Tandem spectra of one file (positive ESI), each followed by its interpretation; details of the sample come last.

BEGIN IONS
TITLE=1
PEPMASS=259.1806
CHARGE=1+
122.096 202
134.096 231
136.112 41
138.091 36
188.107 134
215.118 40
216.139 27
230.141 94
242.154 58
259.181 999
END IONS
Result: Main product ions: 242.154 C16H20NO+, 215.118 C13H15N2O+, 188.107 C12H14NO+, 136.112 C9H14N+, 134.096 C9H12N+, 122.096 C8H12N+. Composition C16H23N2O+; not identified further. RT 5.9 min.
Chance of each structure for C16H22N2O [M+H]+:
11% CCC1=C(C)C(=O)NC1=Cc1[nH]c(C)c(CC)c1C
89% not listed

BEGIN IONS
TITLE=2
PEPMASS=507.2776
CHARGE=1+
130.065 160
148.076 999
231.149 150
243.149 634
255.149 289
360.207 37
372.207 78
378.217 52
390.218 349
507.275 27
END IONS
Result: Composition C32H35N4O2+; not identified further. RT 5.2 min.

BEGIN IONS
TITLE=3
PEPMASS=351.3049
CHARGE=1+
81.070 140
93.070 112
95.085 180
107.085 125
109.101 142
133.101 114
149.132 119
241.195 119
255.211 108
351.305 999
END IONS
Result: Tentative composition C26H39+. RT 5.7 min.

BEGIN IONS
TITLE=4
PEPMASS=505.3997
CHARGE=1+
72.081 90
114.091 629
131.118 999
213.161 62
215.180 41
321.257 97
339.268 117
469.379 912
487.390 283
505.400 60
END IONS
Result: Ion C30H53N2O4+, likely [M+H]+ of C30H52N2O4; structure open. RT 5.2 min.
Chance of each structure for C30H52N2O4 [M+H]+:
17% CC(=O)NCCCCNC(=O)CCC(C)C1CCC2C3CCC4CC(O)CCC4(C)C3CC(O)C12C (in silico)
3% CC(=O)NCCCCNC(=O)CCC(C)C1CCC2C3CC(O)C4CC(O)CCC4(C)C3CCC12C (in silico)
80% not listed

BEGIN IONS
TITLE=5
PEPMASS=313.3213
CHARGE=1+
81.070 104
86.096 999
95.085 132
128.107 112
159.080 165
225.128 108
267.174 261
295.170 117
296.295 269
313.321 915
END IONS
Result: Fragments: 296.295 C19H38NO+, 95.085 C7H11+, 86.096 C5H12N+. Ion C19H41N2O+, likely [M+H]+ of C19H40N2O; structure open. RT 5.7 min.
Chance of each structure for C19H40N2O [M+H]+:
14% N-(5-aminopentyl)tetradecanamide, CCCCCCCCCCCCCC(=O)NCCCCCN (in silico)
3% CCCCCCCCCCCCNC(=O)CCCCCCN (in silico)
83% not listed

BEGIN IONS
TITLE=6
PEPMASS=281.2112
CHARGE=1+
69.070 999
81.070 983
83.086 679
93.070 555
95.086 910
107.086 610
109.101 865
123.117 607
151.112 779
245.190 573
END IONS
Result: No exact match. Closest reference: FA 18:2;O ([M+H]+ 297.2424), shifted by -16.0313 (-CH4). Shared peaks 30, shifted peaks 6. So [M+H]+ of C17H28O3. The scaffold is a hypothesis. RT 5.1 min.

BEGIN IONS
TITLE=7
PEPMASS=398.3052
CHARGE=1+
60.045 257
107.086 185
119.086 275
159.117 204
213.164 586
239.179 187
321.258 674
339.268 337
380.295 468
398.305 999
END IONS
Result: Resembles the [M+H-2H2O]+ spectrum of Ala-DCA (CC(NC(=O)CCC(C)C1CCC2C3CCC4CC(O)CCC4(C)C3CC(O)C12C)C(=O)O, m/z 428.3159); the precursor differs by -CH2O. (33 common, 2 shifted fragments) Ion formula C26H40NO2+. The formula is firmer than the structure. RT 5.6 min.

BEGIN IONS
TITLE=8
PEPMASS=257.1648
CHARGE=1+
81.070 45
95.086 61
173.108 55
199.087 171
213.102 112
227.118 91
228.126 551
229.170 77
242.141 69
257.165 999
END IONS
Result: Composition C16H21N2O+; not identified further. RT 6.0 min.

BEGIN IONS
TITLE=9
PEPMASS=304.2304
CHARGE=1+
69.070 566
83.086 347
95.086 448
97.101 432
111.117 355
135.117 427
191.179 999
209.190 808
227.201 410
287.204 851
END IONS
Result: Fragment formulas: 287.204 C16H31O2S+, 191.179 C14H23+. Composition C16H34NO2S+; not identified further. RT 5.1 min.

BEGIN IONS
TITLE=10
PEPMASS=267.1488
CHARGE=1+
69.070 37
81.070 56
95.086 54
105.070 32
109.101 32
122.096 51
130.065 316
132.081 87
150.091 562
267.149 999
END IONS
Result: Composition C17H19N2O+; not identified further. RT 5.3 min.

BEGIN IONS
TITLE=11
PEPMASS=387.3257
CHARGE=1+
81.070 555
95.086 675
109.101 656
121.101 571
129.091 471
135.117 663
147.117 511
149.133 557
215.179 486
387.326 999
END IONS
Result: Assigned ions: 135.117 C10H15+, 109.101 C8H13+, 95.086 C7H11+. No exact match. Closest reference: 24(S)-hydroxycholesterol, CC(C)C(O)CCC(C)C1CCC2C3CC=C4CC(O)CCC4(C)C3CCC12C ([M+H-H2O]+ 385.3465), shifted by +1.9793 (+O -CH2). 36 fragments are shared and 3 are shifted. That gives C26H43O2+. RT 5.6 min.

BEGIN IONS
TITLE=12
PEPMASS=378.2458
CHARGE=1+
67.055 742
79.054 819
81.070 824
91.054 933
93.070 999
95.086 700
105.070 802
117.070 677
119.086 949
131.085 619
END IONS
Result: Assigned ions: 119.086 C9H11+, 93.070 C7H9+. Tentative composition C22H36NO2S+. RT 5.8 min.

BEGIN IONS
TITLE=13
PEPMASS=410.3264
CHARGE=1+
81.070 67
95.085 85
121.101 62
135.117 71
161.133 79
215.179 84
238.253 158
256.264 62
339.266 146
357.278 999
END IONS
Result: Fragment formulas: 357.278 C24H37O2+, 215.179 C16H23+, 95.085 C7H11+. Tentative: Deoxycholic acid (C24H40O4, [M+NH4]+), CC(CCC(=O)O)C1CCC2C3CCC4CC(O)CCC4(C)C3CC(O)C12C, or a close isomer. Ambiguous: ChenoDeoxyCholic acid (CC(CCC(=O)O)C1CCC2C3C(O)CC4CC(O)CCC4(C)C3CCC12C) fits too. RT 5.8 min.

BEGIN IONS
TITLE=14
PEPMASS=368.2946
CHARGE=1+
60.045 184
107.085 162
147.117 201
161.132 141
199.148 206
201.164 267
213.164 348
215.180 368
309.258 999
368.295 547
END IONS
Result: Tentative composition C25H38NO+. RT 5.3 min.

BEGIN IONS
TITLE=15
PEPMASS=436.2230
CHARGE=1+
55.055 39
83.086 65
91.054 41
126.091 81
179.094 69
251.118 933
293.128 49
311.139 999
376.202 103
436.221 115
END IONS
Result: Tentative composition C25H30N3O4+. RT 5.3 min.

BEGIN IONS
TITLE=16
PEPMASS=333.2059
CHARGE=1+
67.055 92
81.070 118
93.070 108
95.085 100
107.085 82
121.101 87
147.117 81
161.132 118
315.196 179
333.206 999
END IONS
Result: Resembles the [M+H-H2O]+ spectrum of FA 18:4;O (m/z 275.2006); the precursor differs by +C2H2O2. 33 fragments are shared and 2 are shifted. That gives C20H29O4+. The formula is firmer than the structure. RT 6.1 min.

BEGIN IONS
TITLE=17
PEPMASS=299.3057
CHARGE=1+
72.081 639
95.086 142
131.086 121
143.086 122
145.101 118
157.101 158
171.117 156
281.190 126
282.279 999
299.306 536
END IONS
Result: Peaks explained: 282.279 C18H36NO+, 95.086 C7H11+, 72.081 C4H10N+. Ion C18H39N2O+, likely [M+H]+ of C18H38N2O; structure open. Likely class: Fatty Acyls. RT 5.6 min.
Chance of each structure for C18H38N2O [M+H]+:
30% N-(4-aminobutyl)tetradecanamide, CCCCCCCCCCCCCC(=O)NCCCCN
3% CCCCCCCCCCCCCCC(=O)NCCCN (in silico)
67% not listed

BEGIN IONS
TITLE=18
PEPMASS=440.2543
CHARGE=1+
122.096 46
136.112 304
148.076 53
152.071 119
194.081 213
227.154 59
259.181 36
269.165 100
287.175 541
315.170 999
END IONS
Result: Formula C25H33N3O4 ([M+H]+), rings plus double bonds: 11. No structure assigned. RT 5.1 min.

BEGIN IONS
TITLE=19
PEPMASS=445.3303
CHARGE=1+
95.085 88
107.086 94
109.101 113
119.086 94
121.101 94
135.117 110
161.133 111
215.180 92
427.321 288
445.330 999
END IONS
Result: Peaks explained: 427.321 C28H43O3+, 161.133 C12H17+, 109.101 C8H13+. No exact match. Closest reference: Methyl Deoxycholate, COC(=O)CCC(C)C1CCC2C3CCC4CC(O)CCC4(C)C3CC(O)C12C ([M+H-H2O]+ 389.3050), shifted by +56.0262 (+C3H4O). 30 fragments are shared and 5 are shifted. That gives C28H45O4+. The formula is firmer than the structure. RT 5.6 min.

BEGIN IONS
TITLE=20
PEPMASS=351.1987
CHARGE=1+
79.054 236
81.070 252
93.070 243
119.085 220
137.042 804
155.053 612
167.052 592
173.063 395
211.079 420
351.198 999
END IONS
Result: Tentative composition C20H31O3S+. RT 5.7 min.

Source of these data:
Source given for the study: environmental samples
Acquired on: Q Exactive
Method: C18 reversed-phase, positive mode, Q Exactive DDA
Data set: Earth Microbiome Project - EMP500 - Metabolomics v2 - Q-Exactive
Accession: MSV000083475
